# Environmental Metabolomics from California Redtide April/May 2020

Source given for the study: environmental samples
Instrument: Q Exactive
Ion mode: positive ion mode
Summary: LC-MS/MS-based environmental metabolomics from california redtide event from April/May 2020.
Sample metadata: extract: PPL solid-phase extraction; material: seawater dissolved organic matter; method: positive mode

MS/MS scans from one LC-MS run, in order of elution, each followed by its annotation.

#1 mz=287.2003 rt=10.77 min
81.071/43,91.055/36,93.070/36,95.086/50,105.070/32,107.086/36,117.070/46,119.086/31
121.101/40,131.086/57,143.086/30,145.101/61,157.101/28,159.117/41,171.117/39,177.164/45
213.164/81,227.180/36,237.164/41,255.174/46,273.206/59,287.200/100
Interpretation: Peaks explained: 213.164 C16H21+, 145.101 C11H13+, 131.086 C10H11+, 95.086 C7H11+. Composition C19H27O2+; not identified further. Confidence 1.00.

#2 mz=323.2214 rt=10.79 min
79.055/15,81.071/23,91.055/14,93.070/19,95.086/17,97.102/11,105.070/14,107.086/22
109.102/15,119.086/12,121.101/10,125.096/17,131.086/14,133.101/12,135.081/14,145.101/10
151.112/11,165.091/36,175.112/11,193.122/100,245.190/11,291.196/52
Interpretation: Peaks explained: 291.196 C18H27O3+, 193.122 C12H17O2+. Likely formula C19H30O4 ([M+H]+, ion C19H31O4+). Confidence 0.94.

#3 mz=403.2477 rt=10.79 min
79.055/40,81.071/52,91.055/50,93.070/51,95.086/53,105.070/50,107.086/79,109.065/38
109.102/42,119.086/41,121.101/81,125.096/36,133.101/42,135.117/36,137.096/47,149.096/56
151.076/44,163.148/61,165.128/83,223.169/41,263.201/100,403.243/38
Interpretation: Ion formula probably C24H35O5+. This ion alone may not settle the call. Confidence 0.77.
